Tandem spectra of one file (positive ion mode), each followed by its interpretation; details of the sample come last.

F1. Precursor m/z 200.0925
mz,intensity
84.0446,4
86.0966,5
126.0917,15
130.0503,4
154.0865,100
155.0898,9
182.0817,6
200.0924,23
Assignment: Ion formula C9H14NO4+; adduct and structure open. Class: Carboxylic acids and derivatives. Eluted at 35 s.
Assigned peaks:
- 200.0924 precursor
- 182.0817 C9H12NO3+ (H2O lost)
- 154.0865 C8H12NO2+ (CH2O2 lost)
- 130.0503 C5H8NO3+ (C4H6O lost)
- 126.0917 C7H12NO+ (C2H2O3 lost)
- 86.0966 C5H12N+ (C4H2O4 lost)
- 84.0446 C4H6NO+ (C5H8O3 lost)

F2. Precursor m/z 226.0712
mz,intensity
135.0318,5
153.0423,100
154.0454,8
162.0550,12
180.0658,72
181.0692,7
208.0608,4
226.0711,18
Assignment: Likely formula C10H11NO5 ([M+H]+, ion C10H12NO5+). Eluted at 36 s.
Assigned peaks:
- 226.0711 precursor
- 208.0608 C10H10NO4+ (H2O lost)
- 180.0658 C9H10NO3+ (CH2O2 lost)
- 162.0550 C9H8NO2+ (CH2O2 + H2O lost)
- 153.0423 C7H7NO3+•
Candidates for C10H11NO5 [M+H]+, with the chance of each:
- CC(Nc1cc(C(=O)O)ccc1O)C(=O)O, p=0.30
- none of these, p=0.70

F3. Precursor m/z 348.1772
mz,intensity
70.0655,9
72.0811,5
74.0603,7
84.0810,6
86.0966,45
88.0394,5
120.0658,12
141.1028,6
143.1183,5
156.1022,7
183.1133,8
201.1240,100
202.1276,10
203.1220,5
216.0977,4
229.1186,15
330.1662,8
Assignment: Likely formula C14H25N3O7 ([M+H]+, ion C14H26N3O7+). Eluted at 36 s.
Assigned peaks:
- 330.1662 C14H24N3O6+ (H2O lost)
- 229.1186 C10H17N2O4+ (C4H9NO3 lost)
- 216.0977 C8H14N3O4+ (C6H12O3 lost)
- 201.1240 C9H17N2O3+ (C5H9NO4 lost)
- 183.1133 C9H15N2O2+ (C5H11NO5 lost)
- 156.1022 C8H14NO2+ (C6H12N2O5 lost)
- 143.1183 C7H15N2O+
- 141.1028 C7H13N2O+
- 120.0658 C4H10NO3+
- 88.0394 C3H6NO2+
- 86.0966 C5H12N+
- 84.0810 C5H10N+
- 74.0603 C3H8NO+
- 72.0811 C4H10N+
- 70.0655 C4H8N+
Candidates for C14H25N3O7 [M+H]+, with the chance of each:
- Asp-Leu-Thr, CC(C)CC(NC(=O)C(N)CC(=O)O)C(=O)NC(C(=O)O)C(C)O, p=0.13
- Asp-Ile-Thr, CCC(C)C(NC(=O)C(N)CC(=O)O)C(=O)NC(C(=O)O)C(C)O, p=0.07
- none of these, p=0.80

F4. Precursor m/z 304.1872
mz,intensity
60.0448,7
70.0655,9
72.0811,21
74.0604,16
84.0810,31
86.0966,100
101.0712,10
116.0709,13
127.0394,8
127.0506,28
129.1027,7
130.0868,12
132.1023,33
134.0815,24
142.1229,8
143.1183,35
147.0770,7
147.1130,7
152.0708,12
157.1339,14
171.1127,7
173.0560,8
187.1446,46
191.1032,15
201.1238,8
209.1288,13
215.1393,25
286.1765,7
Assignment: Likely formula C13H25N3O5 ([M+H]+, ion C13H26N3O5+). Eluted at 36 s.
Assigned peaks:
- 286.1765 C13H24N3O4+ (H2O lost)
- 215.1393 C10H19N2O3+ (C3H7NO2 lost)
- 209.1288 C11H17N2O2+ (C2H9NO3 lost)
- 201.1238 C9H17N2O3+ (C4H9NO2 lost)
- 191.1032 C7H15N2O4+ (C6H11NO lost)
- 187.1446 C9H19N2O2+ (C4H7NO3 lost)
- 173.0560 C6H9N2O4+ (C7H17NO lost)
- 171.1127 C8H15N2O2+ (C5H11NO3 lost)
- 157.1339 C8H17N2O+ (C5H9NO4 lost)
- 152.0708 C8H10NO2+ (C5H16N2O3 lost)
- 147.1130 C6H15N2O2+ (C7H11NO3 lost)
- 147.0770 C5H11N2O3+ (C8H15NO2 lost)
- 143.1183 C7H15N2O+ (C6H11NO4 lost)
- 142.1229 C8H16NO+ (C5H10N2O4 lost)
- 134.0815 C5H12NO3+ (C8H14N2O2 lost)
- 132.1023 C6H14NO2+ (C7H12N2O3 lost)
- 130.0868 C6H12NO2+ (C7H14N2O3 lost)
- 129.1027 C6H13N2O+ (C7H13NO4 lost)
- 127.0506 C5H7N2O2+ (C8H19NO3 lost)
- 127.0394 C6H7O3+ (C7H19N3O2 lost)
- 116.0709 C5H10NO2+ (C8H16N2O3 lost)
- 101.0712 C4H9N2O+
- 86.0966 C5H12N+
- 84.0810 C5H10N+
- 74.0604 C3H8NO+
- 72.0811 C4H10N+
- 70.0655 C4H8N+
- 60.0448 C2H6NO+

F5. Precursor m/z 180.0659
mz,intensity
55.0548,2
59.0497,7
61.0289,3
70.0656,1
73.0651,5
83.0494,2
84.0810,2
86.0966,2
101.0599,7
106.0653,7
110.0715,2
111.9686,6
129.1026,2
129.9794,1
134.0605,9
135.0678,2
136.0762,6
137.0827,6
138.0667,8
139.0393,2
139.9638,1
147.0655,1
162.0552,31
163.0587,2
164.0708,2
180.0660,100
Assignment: Ion formula C9H10NO3+; adduct and structure open. May be an in-source fragment. Eluted at 37 s.
Assigned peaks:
- 180.0660 precursor
- 162.0552 C9H8NO2+ (H2O lost)
- 139.0393 C7H7O3+ (C2H3N lost)
- 136.0762 C8H10NO+ (CO2 lost)
- 134.0605 C8H8NO+ (CH2O2 lost)
- 106.0653 C7H8N+ (C2H2O3 lost)
- 83.0494 C5H7O+ (C4H3NO2 lost)
- 61.0289 C2H5O2+ (C7H5NO lost)
- 59.0497 C3H7O+ (C6H3NO2 lost)
- 55.0548 C4H7+ (C5H3NO3 lost)

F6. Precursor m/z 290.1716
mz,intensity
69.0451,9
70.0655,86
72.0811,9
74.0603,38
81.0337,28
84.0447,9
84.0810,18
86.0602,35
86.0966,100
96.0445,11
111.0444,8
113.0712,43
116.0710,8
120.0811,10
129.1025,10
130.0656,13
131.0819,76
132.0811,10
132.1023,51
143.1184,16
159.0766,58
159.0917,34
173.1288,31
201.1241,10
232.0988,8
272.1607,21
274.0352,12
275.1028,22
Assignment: Likely formula C12H23N3O5 ([M+H]+, ion C12H24N3O5+). Eluted at 37 s.
Assigned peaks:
- 272.1607 C12H22N3O4+ (H2O lost)
- 201.1241 C9H17N2O3+ (C3H7NO2 lost)
- 173.1288 C8H17N2O2+ (C4H7NO3 lost)
- 159.0917 C10H11N2+ (C2H13NO5 lost)
- 159.0766 C6H11N2O3+ (C6H13NO2 lost)
- 143.1184 C7H15N2O+ (C5H9NO4 lost)
- 132.1023 C6H14NO2+ (C6H10N2O3 lost)
- 132.0811 C9H10N+ (C3H14N2O5 lost)
- 131.0819 C5H11N2O2+ (C7H13NO3 lost)
- 130.0656 C9H8N+ (C3H16N2O5 lost)
- 129.1025 C6H13N2O+ (C6H11NO4 lost)
- 120.0811 C8H10N+ (C4H14N2O5 lost)
- 116.0710 C5H10NO2+ (C7H14N2O3 lost)
- 113.0712 C5H9N2O+ (C7H15NO4 lost)
- 111.0444 C6H7O2+ (C6H17N3O3 lost)
- 96.0445 C5H6NO+ (C7H18N2O4 lost)
- 86.0966 C5H12N+
- 86.0602 C4H8NO+
- 84.0810 C5H10N+
- 84.0447 C4H6NO+
- 81.0337 C5H5O+
- 74.0603 C3H8NO+
- 72.0811 C4H10N+
- 70.0655 C4H8N+
- 69.0451 C3H5N2+

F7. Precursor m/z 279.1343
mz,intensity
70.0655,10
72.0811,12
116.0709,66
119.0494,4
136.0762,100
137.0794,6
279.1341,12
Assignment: tyrosyl-proline, C14H18N2O4, [M+H]+, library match (level 2). SMILES NC(Cc1ccc(O)cc1)C(=O)N1CCCC1C(=O)O. Eluted at 38 s.
Assigned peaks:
- 279.1341 precursor
- 136.0762 C8H10NO+ tyrosine immonium
- 119.0494 C8H7O+ (C6H12N2O3 lost)
- 116.0709 C5H10NO2+ (C9H9NO2 lost)
- 72.0811 C4H10N+
- 70.0655 C4H8N+ pyrrolinium (proline/pyrrolidine immonium)

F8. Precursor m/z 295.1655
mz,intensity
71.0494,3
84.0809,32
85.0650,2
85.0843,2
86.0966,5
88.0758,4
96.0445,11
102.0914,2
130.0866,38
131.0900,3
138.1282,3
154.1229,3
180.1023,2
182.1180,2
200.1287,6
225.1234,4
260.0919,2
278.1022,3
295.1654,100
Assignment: Ion formula C15H23N2O4+; adduct and structure open. Eluted at 40 s.
Assigned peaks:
- 295.1654 precursor
- 225.1234 C11H17N2O3+ (C4H6O lost)
- 200.1287 C10H18NO3+ (C5H5NO lost)
- 182.1180 C10H16NO2+ (C5H7NO2 lost)
- 180.1023 C10H14NO2+ (C5H9NO2 lost)
- 154.1229 C9H16NO+ (C6H7NO3 lost)
- 138.1282 C9H16N+ (C6H7NO4 lost)
- 130.0866 C6H12NO2+ (C9H11NO2 lost)
- 102.0914 C5H12NO+ (C10H11NO3 lost)
- 96.0445 C5H6NO+ (C10H17NO3 lost)
- 88.0758 C4H10NO+
- 86.0966 C5H12N+
- 85.0650 C5H9O+
- 84.0809 C5H10N+
- 71.0494 C4H7O+

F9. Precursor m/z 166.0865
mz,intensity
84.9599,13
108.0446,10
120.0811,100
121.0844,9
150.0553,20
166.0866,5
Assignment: Ion formula C9H12NO2+; adduct and structure open. Eluted at 41 s.
Assigned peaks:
- 166.0866 precursor
- 150.0553 C8H8NO2+ (CH4 lost)
- 120.0811 C8H10N+ (CH2O2 lost)
- 108.0446 C6H6NO+ (C3H6O lost)

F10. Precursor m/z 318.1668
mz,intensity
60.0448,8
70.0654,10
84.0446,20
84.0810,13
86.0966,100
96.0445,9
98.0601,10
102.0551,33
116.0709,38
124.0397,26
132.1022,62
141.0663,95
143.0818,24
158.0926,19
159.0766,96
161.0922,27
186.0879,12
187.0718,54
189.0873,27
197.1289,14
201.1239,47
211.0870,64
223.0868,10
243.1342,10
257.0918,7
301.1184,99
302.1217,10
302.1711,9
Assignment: Likely formula C13H23N3O6 ([M+H]+, ion C13H24N3O6+). Class: Carboxylic acids and derivatives. Eluted at 42 s.
Assigned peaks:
- 243.1342 C11H19N2O4+ (C2H5NO2 lost)
- 201.1239 C9H17N2O3+ (C4H7NO3 lost)
- 197.1289 C10H17N2O2+ (C3H7NO4 lost)
- 189.0873 C7H13N2O4+ (C6H11NO2 lost)
- 187.0718 C7H11N2O4+ (C6H13NO2 lost)
- 186.0879 C7H12N3O3+ (C6H12O3 lost)
- 161.0922 C6H13N2O3+ (C7H11NO3 lost)
- 159.0766 C6H11N2O3+ (C7H13NO3 lost)
- 158.0926 C6H12N3O2+ (C7H12O4 lost)
- 143.0818 C6H11N2O2+ (C7H13NO4 lost)
- 141.0663 C6H9N2O2+ (C7H15NO4 lost)
- 132.1022 C6H14NO2+ (C7H10N2O4 lost)
- 124.0397 C6H6NO2+ (C7H18N2O4 lost)
- 116.0709 C5H10NO2+
- 102.0551 C4H8NO2+
- 98.0601 C5H8NO+
- 96.0445 C5H6NO+
- 86.0966 C5H12N+
- 84.0810 C5H10N+
- 84.0446 C4H6NO+
- 70.0654 C4H8N+
- 60.0448 C2H6NO+
Candidates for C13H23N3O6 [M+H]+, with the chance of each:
- Gly-Glu-Ile, CCC(C)C(NC(=O)C(CCC(=O)O)NC(=O)CN)C(=O)O, p=0.10
- Gly-Glu-Leu, CC(C)CC(NC(=O)C(CCC(=O)O)NC(=O)CN)C(=O)O, p=0.09
- none of these, p=0.81

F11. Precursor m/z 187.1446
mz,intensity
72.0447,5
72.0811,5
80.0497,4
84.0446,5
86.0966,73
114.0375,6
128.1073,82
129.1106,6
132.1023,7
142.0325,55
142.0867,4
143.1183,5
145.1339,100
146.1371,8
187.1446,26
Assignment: Level 3: C9H18N2O2 | [M+H]+ | N-(5-acetamidopentyl)acetamide or isomer | CC(=O)NCCCCCNC(C)=O. Eluted at 43 s.
Assigned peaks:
- 187.1446 precursor
- 145.1339 C7H17N2O+ (C2H2O lost)
- 128.1073 C7H14NO+ (C2H5NO lost)
- 86.0966 C5H12N+ (C4H7NO2 lost)
- 72.0447 C3H6NO+ (C6H13NO lost)

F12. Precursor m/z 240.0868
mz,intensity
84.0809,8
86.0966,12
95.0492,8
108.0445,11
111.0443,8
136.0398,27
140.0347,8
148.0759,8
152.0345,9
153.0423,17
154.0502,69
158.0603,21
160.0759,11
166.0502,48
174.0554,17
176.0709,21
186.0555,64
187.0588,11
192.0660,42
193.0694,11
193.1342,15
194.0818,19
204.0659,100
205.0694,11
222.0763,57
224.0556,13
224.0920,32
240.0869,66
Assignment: Ion formula C11H14NO5+; adduct and structure open. Eluted at 43 s.
Assigned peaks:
- 240.0869 precursor
- 224.0556 C10H10NO5+ (CH4 lost)
- 222.0763 C11H12NO4+ (H2O lost)
- 204.0659 C11H10NO3+ (2 H2O lost)
- 194.0818 C10H12NO3+ (CH2O2 lost)
- 192.0660 C10H10NO3+ (CH4O2 lost)
- 186.0555 C11H8NO2+ (3 H2O lost)
- 176.0709 C10H10NO2+ (CH2O2 + H2O lost)
- 174.0554 C10H8NO2+ (CH6O3 lost)
- 166.0502 C8H8NO3+ (C3H6O2 lost)
- 160.0759 C10H10NO+ (CH4O4 lost)
- 158.0603 C10H8NO+ (CH6O4 lost)
- 154.0502 C7H8NO3+ (C4H6O2 lost)
- 153.0423 C7H7NO3+•
- 152.0345 C7H6NO3+ (C4H8O2 lost)
- 148.0759 C9H10NO+ (C2H4O4 lost)
- 140.0347 C6H6NO3+ (C5H8O2 lost)
- 136.0398 C7H6NO2+ (C4H8O3 lost)
- 111.0443 C6H7O2+ (C5H7NO3 lost)
- 108.0445 C6H6NO+ (C5H8O4 lost)
- 95.0492 C6H7O+ (C5H7NO4 lost)
- 84.0809 C5H10N+ (C6H4O5 lost)

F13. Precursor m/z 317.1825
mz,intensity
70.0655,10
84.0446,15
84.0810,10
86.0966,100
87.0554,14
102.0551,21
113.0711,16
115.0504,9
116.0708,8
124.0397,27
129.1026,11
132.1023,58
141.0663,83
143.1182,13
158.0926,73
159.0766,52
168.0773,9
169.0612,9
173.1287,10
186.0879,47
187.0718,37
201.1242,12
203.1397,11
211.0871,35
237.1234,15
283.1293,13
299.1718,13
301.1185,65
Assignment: Likely formula C13H24N4O5 ([M+H]+, ion C13H25N4O5+). Eluted at 44 s.
Assigned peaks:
- 299.1718 C13H23N4O4+ (H2O lost)
- 237.1234 C12H17N2O3+ (CH8N2O2 lost)
- 203.1397 C9H19N2O3+ (C4H6N2O2 lost)
- 201.1242 C9H17N2O3+ (C4H8N2O2 lost)
- 187.0718 C7H11N2O4+ (C6H14N2O lost)
- 186.0879 C7H12N3O3+ (C6H13NO2 lost)
- 173.1287 C8H17N2O2+ (C5H8N2O3 lost)
- 169.0612 C7H9N2O3+ (C6H16N2O2 lost)
- 168.0773 C7H10N3O2+ (C6H15NO3 lost)
- 159.0766 C6H11N2O3+ (C7H14N2O2 lost)
- 158.0926 C6H12N3O2+ (C7H13NO3 lost)
- 143.1182 C7H15N2O+ (C6H10N2O4 lost)
- 141.0663 C6H9N2O2+ (C7H16N2O3 lost)
- 132.1023 C6H14NO2+ (C7H11N3O3 lost)
- 129.1026 C6H13N2O+ (C7H12N2O4 lost)
- 124.0397 C6H6NO2+ (C7H19N3O3 lost)
- 116.0708 C5H10NO2+
- 115.0504 C4H7N2O2+
- 113.0711 C5H9N2O+
- 102.0551 C4H8NO2+
- 87.0554 C3H7N2O+
- 86.0966 C5H12N+
- 84.0810 C5H10N+
- 84.0446 C4H6NO+
- 70.0655 C4H8N+
Candidates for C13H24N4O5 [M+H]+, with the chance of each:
- Asn-Ala-Ile, CCC(C)C(NC(=O)C(C)NC(=O)C(N)CC(N)=O)C(=O)O, p=0.11
- Asn-Ala-Leu, CC(C)CC(NC(=O)C(C)NC(=O)C(N)CC(N)=O)C(=O)O, p=0.11
- none of these, p=0.78

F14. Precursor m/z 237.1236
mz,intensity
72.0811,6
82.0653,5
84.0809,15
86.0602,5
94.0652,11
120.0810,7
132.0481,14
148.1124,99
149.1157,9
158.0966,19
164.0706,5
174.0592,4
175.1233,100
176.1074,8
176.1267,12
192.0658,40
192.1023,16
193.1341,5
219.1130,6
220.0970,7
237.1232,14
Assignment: Ion formula C12H17N2O3+; adduct and structure open. Eluted at 46 s.
Assigned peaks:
- 237.1232 precursor
- 220.0970 C12H14NO3+ (NH3 lost)
- 219.1130 C12H15N2O2+ (H2O lost)
- 193.1341 C11H17N2O+ (CO2 lost)
- 192.1023 C11H14NO2+ (CH3NO lost)
- 192.0658 C10H10NO3+ (C2H7N lost)
- 176.1074 C11H14NO+ (CH3NO2 lost)
- 175.1233 C11H15N2+ (CH2O3 lost)
- 164.0706 C9H10NO2+ (C3H7NO lost)
- 158.0966 C11H12N+ (CH5NO3 lost)
- 148.1124 C10H14N+ (C2H3NO3 lost)
- 120.0810 C8H10N+ (C4H7NO3 lost)
- 94.0652 C6H8N+ (C6H9NO3 lost)
- 86.0602 C4H8NO+ (C8H9NO2 lost)
- 84.0809 C5H10N+ (C7H7NO3 lost)
- 82.0653 C5H8N+ (C7H9NO3 lost)
- 72.0811 C4H10N+ (C8H7NO3 lost)

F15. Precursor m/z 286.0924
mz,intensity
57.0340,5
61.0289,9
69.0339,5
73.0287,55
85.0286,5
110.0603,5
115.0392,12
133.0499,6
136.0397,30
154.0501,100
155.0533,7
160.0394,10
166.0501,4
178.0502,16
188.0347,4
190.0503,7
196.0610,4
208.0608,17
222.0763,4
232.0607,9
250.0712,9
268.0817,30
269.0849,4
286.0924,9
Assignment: Likely formula C12H15NO7 ([M+H]+, ion C12H16NO7+). Class: Benzene and substituted derivatives. Eluted at 47 s.
Assigned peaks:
- 286.0924 precursor
- 268.0817 C12H14NO6+ (H2O lost)
- 250.0712 C12H12NO5+ (2 H2O lost)
- 232.0607 C12H10NO4+ (3 H2O lost)
- 222.0763 C11H12NO4+ (CH2O2 + H2O lost)
- 208.0608 C10H10NO4+ (C2H6O3 lost)
- 196.0610 C9H10NO4+ (C3H6O3 lost)
- 190.0503 C10H8NO3+ (C2H8O4 lost)
- 188.0347 C10H6NO3+ (C2H10O4 lost)
- 178.0502 C9H8NO3+ (C3H8O4 lost)
- 166.0501 C8H8NO3+ (C4H8O4 lost)
- 160.0394 C9H6NO2+ (C3H10O5 lost)
- 154.0501 C7H8NO3+ (C5H8O4 lost)
- 136.0397 C7H6NO2+ (C5H10O5 lost)
- 133.0499 C5H9O4+ (C7H7NO3 lost)
- 115.0392 C5H7O3+ (C7H9NO4 lost)
- 110.0603 C6H8NO+ (C6H8O6 lost)
- 85.0286 C4H5O2+
- 73.0287 C3H5O2+
- 69.0339 C4H5O+
- 61.0289 C2H5O2+
- 57.0340 C3H5O+
Candidates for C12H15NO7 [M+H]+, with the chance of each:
- O=C(O)c1ccc(O)c(NC2OCC(O)C(O)C2O)c1 (in silico), p=0.12
- none of these, p=0.88

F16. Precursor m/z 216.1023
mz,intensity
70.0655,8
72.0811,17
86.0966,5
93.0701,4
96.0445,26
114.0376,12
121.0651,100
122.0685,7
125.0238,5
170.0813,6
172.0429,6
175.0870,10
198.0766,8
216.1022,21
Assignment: Ion formula C13H14NO2+; adduct and structure open. Eluted at 47 s.
Assigned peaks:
- 216.1022 precursor
- 121.0651 C8H9O+ (C5H5NO lost)
- 96.0445 C5H6NO+ (C8H8O lost)
- 93.0701 C7H9+ (C6H5NO2 lost)
- 70.0655 C4H8N+ (C9H6O2 lost)

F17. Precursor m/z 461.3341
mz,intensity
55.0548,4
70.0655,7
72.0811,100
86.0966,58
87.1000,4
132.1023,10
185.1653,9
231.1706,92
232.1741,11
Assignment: Ion formula C22H45N4O6+; adduct and structure open. Eluted at 50 s.
Assigned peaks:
- 231.1706 C11H23N2O3+
- 185.1653 C10H21N2O+
- 132.1023 C6H14NO2+
- 86.0966 C5H12N+
- 72.0811 C4H10N+
- 70.0655 C4H8N+
- 55.0548 C4H7+

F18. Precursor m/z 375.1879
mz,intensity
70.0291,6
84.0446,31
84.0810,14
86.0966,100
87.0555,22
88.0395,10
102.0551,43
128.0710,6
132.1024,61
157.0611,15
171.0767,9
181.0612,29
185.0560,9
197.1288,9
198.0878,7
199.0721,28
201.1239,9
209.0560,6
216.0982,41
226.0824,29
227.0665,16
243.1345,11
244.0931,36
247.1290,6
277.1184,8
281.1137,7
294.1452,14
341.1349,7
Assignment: Likely formula C15H26N4O7 ([M+H]+, ion C15H27N4O7+). Eluted at 53 s.
Assigned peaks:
- 294.1452 C14H20N3O4+ (CH7NO3 lost)
- 281.1137 C13H17N2O5+ (C2H10N2O2 lost)
- 277.1184 C14H17N2O4+ (CH10N2O3 lost)
- 247.1290 C10H19N2O5+ (C5H8N2O2 lost)
- 244.0931 C9H14N3O5+ (C6H13NO2 lost)
- 243.1345 C11H19N2O4+ (C4H8N2O3 lost)
- 227.0665 C9H11N2O5+ (C6H16N2O2 lost)
- 226.0824 C9H12N3O4+ (C6H15NO3 lost)
- 216.0982 C8H14N3O4+ (C7H13NO3 lost)
- 201.1239 C9H17N2O3+ (C6H10N2O4 lost)
- 199.0721 C8H11N2O4+ (C7H16N2O3 lost)
- 198.0878 C8H12N3O3+ (C7H15NO4 lost)
- 197.1288 C10H17N2O2+ (C5H10N2O5 lost)
- 185.0560 C7H9N2O4+ (C8H18N2O3 lost)
- 181.0612 C8H9N2O3+ (C7H18N2O4 lost)
- 171.0767 C7H11N2O3+
- 157.0611 C6H9N2O3+
- 132.1024 C6H14NO2+
- 128.0710 C6H10NO2+
- 102.0551 C4H8NO2+
- 88.0395 C3H6NO2+
- 87.0555 C3H7N2O+
- 86.0966 C5H12N+
- 84.0810 C5H10N+
- 84.0446 C4H6NO+
- 70.0291 C3H4NO+
Candidates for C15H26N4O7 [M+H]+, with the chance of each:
- Asn-Glu-Ile, CCC(C)C(NC(=O)C(CCC(=O)O)NC(=O)C(N)CC(N)=O)C(=O)O, p=0.09
- Asn-Glu-Leu, CC(C)CC(NC(=O)C(CCC(=O)O)NC(=O)C(N)CC(N)=O)C(=O)O, p=0.06
- none of these, p=0.85

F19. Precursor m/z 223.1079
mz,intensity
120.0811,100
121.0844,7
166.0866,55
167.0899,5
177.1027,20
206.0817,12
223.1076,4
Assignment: [M+H]+ of Glycyl-L-phenylalanine (C11H14N2O3); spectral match. NCC(=O)NC(Cc1ccccc1)C(=O)O A positional isomer or stereoisomer could give the same spectrum. Eluted at 53 s.
Assigned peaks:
- 223.1076 precursor
- 177.1027 C10H13N2O+ (CH2O2 lost)
- 166.0866 C9H12NO2+ (C2H3NO lost)
- 120.0811 C8H10N+ phenylalanine immonium

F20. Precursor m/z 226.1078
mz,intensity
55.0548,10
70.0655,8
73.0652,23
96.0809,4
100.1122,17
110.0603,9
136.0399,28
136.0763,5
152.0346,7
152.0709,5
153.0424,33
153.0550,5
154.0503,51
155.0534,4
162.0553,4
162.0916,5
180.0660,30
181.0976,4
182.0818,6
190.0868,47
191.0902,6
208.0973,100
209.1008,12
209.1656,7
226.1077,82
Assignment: Likely formula C11H15NO4 ([M+H]+, ion C11H16NO4+). Class: Benzene and substituted derivatives. Eluted at 54 s.
Assigned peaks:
- 226.1077 precursor
- 208.0973 C11H14NO3+ (H2O lost)
- 190.0868 C11H12NO2+ (2 H2O lost)
- 182.0818 C9H12NO3+ (C2H4O lost)
- 180.0660 C9H10NO3+ (C2H6O lost)
- 162.0916 C10H12NO+ (CH2O2 + H2O lost)
- 162.0553 C9H8NO2+ (C2H8O2 lost)
- 154.0503 C7H8NO3+ (C4H8O lost)
- 153.0550 C8H9O3+ (C3H7NO lost)
- 153.0424 C7H7NO3+•
- 152.0709 C8H10NO2+ (C3H6O2 lost)
- 152.0346 C7H6NO3+ (C4H10O lost)
- 136.0763 C8H10NO+ (C3H6O3 lost)
- 136.0399 C7H6NO2+ (C4H10O2 lost)
- 110.0603 C6H8NO+ (C5H8O3 lost)
- 96.0809 C6H10N+ (C5H6O4 lost)
- 73.0652 C4H9O+ (C7H7NO3 lost)
- 70.0655 C4H8N+ (C7H8O4 lost)
- 55.0548 C4H7+ (C7H9NO4 lost)
Candidates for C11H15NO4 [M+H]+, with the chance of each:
- CC(O)C(C)Nc1cc(C(=O)O)ccc1O (in silico), p=0.13
- none of these, p=0.87

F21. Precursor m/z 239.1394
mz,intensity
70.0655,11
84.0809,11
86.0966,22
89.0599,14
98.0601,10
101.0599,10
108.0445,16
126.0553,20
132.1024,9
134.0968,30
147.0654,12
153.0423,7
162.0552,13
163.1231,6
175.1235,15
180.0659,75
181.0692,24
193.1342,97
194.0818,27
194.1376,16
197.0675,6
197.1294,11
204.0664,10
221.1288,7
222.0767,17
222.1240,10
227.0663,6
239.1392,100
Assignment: Ion formula C12H19N2O3+; adduct and structure open. Eluted at 54 s.
Assigned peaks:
- 239.1392 precursor
- 221.1288 C12H17N2O2+ (H2O lost)
- 197.1294 C10H17N2O2+ (C2H2O lost)
- 194.0818 C10H12NO3+ (C2H7N lost)
- 193.1342 C11H17N2O+ (CH2O2 lost)
- 180.0659 C9H10NO3+ (C3H9N lost)
- 175.1235 C11H15N2+ (CH2O2 + H2O lost)
- 163.1231 C10H15N2+ (C2H4O3 lost)
- 162.0552 C9H8NO2+ (C3H11NO lost)
- 134.0968 C9H12N+ (C3H7NO3 lost)
- 132.1024 C6H14NO2+ (C6H5NO lost)
- 126.0553 C6H8NO2+ (C6H11NO lost)
- 108.0445 C6H6NO+ (C6H13NO2 lost)
- 101.0599 C5H9O2+ (C7H10N2O lost)
- 98.0601 C5H8NO+ (C7H11NO2 lost)
- 86.0966 C5H12N+ (C7H7NO3 lost)
- 84.0809 C5H10N+ (C7H9NO3 lost)
- 70.0655 C4H8N+ (C8H11NO3 lost)

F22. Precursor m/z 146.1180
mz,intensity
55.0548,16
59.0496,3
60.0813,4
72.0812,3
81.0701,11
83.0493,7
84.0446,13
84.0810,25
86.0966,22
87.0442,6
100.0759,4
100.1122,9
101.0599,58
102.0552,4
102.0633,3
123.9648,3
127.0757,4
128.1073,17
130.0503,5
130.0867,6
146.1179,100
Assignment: Ion formula C7H16NO2+; adduct and structure open. Eluted at 55 s.
Assigned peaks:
- 146.1179 precursor
- 130.0867 C6H12NO2+ (CH4 lost)
- 128.1073 C7H14NO+ (H2O lost)
- 102.0552 C4H8NO2+ (C3H8 lost)
- 101.0599 C5H9O2+ (C2H7N lost)
- 100.1122 C6H14N+ (CH2O2 lost)
- 100.0759 C5H10NO+ (C2H6O lost)
- 87.0442 C4H7O2+ (C3H9N lost)
- 86.0966 C5H12N+ (C2H4O2 lost)
- 84.0810 C5H10N+ (C2H6O2 lost)
- 84.0446 C4H6NO+ (C3H10O lost)
- 83.0493 C5H7O+ (C2H9NO lost)
- 81.0701 C6H9+ (CH7NO2 lost)
- 72.0812 C4H10N+ (C3H6O2 lost)
- 60.0813 C3H10N+ (C4H6O2 lost)
- 59.0496 C3H7O+ (C4H9NO lost)
- 55.0548 C4H7+ (C3H9NO2 lost)

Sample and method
Organism or sample type: Homo sapiens
Instrument: Q Exactive
Preparation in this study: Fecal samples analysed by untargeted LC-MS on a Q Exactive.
Clinical group: inflammatory bowel disease
Material: feces
Title: IBD Stool Samples Metabolomics
MassIVE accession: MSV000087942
